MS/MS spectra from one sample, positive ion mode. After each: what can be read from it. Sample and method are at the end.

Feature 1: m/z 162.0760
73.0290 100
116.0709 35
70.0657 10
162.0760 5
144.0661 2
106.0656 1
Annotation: Ion formula C6H12NO4+; adduct and structure open. Retention time: 730 s.
Annotated peaks: m/z 162.0760 C6H12NO4+ precursor | m/z 116.0709 C5H10NO2+ loss of CH2O2 | m/z 73.0290 C3H5O2+ loss of C3H7NO2 | m/z 70.0657 C4H8N+ loss of C2H4O4

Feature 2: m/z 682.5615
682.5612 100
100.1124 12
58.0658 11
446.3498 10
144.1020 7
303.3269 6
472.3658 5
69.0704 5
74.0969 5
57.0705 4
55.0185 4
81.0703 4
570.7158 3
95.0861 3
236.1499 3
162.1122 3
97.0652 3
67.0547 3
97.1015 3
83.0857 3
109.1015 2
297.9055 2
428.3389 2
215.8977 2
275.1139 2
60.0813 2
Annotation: Level 3: DGTS 30:1 | C40H75NO7 | [M+H]+. Retention time: 714 s.
Annotated peaks: m/z 682.5612 C40H76NO7+ precursor | m/z 472.3658 C26H50NO6+ | m/z 446.3498 C24H48NO6+ | m/z 428.3389 C24H46NO5+ | m/z 275.1139 C12H19O7+ | m/z 236.1499 C10H22NO5+ | m/z 162.1122 C7H16NO3+ | m/z 144.1020 C7H14NO2+ | m/z 109.1015 C8H13+ | m/z 100.1124 C6H14N+ | m/z 97.1015 C7H13+ | m/z 97.0652 C6H9O+ | m/z 95.0861 C7H11+ | m/z 83.0857 C6H11+ | m/z 81.0703 C6H9+ | m/z 74.0969 C4H12N+ | m/z 69.0704 C5H9+ | m/z 67.0547 C5H7+ | m/z 58.0658 C3H8N+ | m/z 57.0705 C4H9+ | m/z 55.0185 C3H3O+

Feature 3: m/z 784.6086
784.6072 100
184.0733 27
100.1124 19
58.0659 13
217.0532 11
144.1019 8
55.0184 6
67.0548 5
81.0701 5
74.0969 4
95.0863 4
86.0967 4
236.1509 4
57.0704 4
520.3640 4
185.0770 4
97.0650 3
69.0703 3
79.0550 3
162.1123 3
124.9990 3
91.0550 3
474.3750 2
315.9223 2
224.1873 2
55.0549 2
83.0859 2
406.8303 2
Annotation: Fragments are those of a DGTS or DGTA betaine lipid. Mass fits DGTS 38:6, C48H81NO7, as [M+H]+. Retention time: 715 s.
Annotated peaks: m/z 784.6072 C48H82NO7+ precursor | m/z 520.3640 C30H50NO6+ | m/z 236.1509 C10H22NO5+ | m/z 162.1123 C7H16NO3+ | m/z 144.1019 C7H14NO2+ | m/z 100.1124 C6H14N+ | m/z 97.0650 C6H9O+ | m/z 95.0863 C7H11+ | m/z 91.0550 C7H7+ | m/z 83.0859 C6H11+ | m/z 81.0701 C6H9+ | m/z 79.0550 C6H7+ | m/z 74.0969 C4H12N+ | m/z 69.0703 C5H9+ | m/z 67.0548 C5H7+ | m/z 58.0659 C3H8N+ | m/z 57.0704 C4H9+ | m/z 55.0549 C4H7+ | m/z 55.0184 C3H3O+

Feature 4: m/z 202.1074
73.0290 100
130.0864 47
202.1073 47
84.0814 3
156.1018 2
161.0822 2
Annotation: Ion formula C9H16NO4+; adduct and structure open. Likely class: Carboxylic acids and derivatives. Retention time: 723 s.
Annotated peaks: m/z 202.1073 C9H16NO4+ precursor | m/z 130.0864 C6H12NO2+ loss of C3H4O2 | m/z 73.0290 C3H5O2+

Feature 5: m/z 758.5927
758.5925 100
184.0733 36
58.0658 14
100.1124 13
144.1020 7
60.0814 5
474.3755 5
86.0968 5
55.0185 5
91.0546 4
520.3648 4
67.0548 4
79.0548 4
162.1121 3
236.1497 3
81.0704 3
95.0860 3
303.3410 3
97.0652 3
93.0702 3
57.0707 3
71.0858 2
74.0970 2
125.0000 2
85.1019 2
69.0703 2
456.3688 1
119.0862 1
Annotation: [M+H]+ of DGTS 36:5, C46H79NO7 (rule-based lipid annotation). Retention time: 716 s.
Annotated peaks: m/z 758.5925 C46H80NO7+ precursor | m/z 520.3648 C30H50NO6+ | m/z 236.1497 C10H22NO5+ | m/z 162.1121 C7H16NO3+ | m/z 144.1020 C7H14NO2+ | m/z 100.1124 C6H14N+ | m/z 97.0652 C6H9O+ | m/z 95.0860 C7H11+ | m/z 93.0702 C7H9+ | m/z 91.0546 C7H7+ | m/z 85.1019 C6H13+ | m/z 81.0704 C6H9+ | m/z 79.0548 C6H7+ | m/z 74.0970 C4H12N+ | m/z 71.0858 C5H11+ | m/z 69.0703 C5H9+ | m/z 67.0548 C5H7+ | m/z 58.0658 C3H8N+ | m/z 57.0707 C4H9+ | m/z 55.0185 C3H3O+

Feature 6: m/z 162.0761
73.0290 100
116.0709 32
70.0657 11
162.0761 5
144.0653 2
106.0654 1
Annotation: Ion formula C6H12NO4+; adduct and structure open. Retention time: 721 s.
Annotated peaks: m/z 162.0761 C6H12NO4+ precursor | m/z 116.0709 C5H10NO2+ loss of CH2O2 | m/z 73.0290 C3H5O2+ loss of C3H7NO2 | m/z 70.0657 C4H8N+ loss of C2H4O4

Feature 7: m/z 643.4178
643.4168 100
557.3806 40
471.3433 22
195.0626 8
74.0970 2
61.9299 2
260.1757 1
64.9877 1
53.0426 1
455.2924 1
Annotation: No annotation. Retention time: 718 s.

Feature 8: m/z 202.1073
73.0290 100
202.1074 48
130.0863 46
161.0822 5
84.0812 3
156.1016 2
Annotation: Ion formula C9H16NO4+; adduct and structure open. Retention time: 717 s.
Annotated peaks: m/z 202.1074 C9H16NO4+ precursor | m/z 161.0822 C7H13O4+ loss of C2H3N | m/z 130.0863 C6H12NO2+ loss of C3H4O2 | m/z 73.0290 C3H5O2+

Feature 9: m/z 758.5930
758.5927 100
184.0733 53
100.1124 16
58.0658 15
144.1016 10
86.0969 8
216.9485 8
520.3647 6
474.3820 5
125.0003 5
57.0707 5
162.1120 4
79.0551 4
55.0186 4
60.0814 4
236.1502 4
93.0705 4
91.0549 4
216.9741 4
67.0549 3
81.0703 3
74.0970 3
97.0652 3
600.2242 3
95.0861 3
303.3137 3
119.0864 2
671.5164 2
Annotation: Level 3: DGTS 36:5 | C46H79NO7 | [M+H]+. Retention time: 722 s.
Annotated peaks: m/z 758.5927 C46H80NO7+ precursor | m/z 520.3647 C30H50NO6+ | m/z 236.1502 C10H22NO5+ | m/z 162.1120 C7H16NO3+ | m/z 144.1016 C7H14NO2+ | m/z 119.0864 C9H11+ | m/z 100.1124 C6H14N+ | m/z 97.0652 C6H9O+ | m/z 95.0861 C7H11+ | m/z 93.0705 C7H9+ | m/z 91.0549 C7H7+ | m/z 81.0703 C6H9+ | m/z 79.0551 C6H7+ | m/z 74.0970 C4H12N+ | m/z 67.0549 C5H7+ | m/z 58.0658 C3H8N+ | m/z 57.0707 C4H9+ | m/z 55.0186 C3H3O+

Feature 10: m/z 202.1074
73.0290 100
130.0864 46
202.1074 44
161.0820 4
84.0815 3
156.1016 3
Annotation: Ion formula C9H16NO4+; adduct and structure open. Likely class: Carboxylic acids and derivatives. Retention time: 735 s.
Annotated peaks: m/z 202.1074 C9H16NO4+ precursor | m/z 130.0864 C6H12NO2+ loss of C3H4O2 | m/z 73.0290 C3H5O2+

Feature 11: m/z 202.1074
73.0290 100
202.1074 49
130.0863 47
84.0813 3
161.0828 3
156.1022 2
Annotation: Ion formula C9H16NO4+; adduct and structure open. Retention time: 729 s.
Annotated peaks: m/z 202.1074 C9H16NO4+ precursor | m/z 130.0863 C6H12NO2+ loss of C3H4O2 | m/z 73.0290 C3H5O2+

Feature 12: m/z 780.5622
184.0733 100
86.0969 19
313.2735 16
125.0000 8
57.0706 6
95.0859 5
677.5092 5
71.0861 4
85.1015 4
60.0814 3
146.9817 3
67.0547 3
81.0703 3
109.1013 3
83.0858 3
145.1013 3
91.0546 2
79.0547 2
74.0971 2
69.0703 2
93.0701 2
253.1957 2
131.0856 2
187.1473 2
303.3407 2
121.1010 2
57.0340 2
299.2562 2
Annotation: No confident match or formula. Retention time: 726 s.

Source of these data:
Source given for the study: environmental samples
Instrument: Q Exactive HF
Preparation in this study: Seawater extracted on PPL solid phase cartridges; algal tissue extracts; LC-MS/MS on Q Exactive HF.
Sample metadata: setting: kelp forest site 1; material: algal tissue extract
Dataset: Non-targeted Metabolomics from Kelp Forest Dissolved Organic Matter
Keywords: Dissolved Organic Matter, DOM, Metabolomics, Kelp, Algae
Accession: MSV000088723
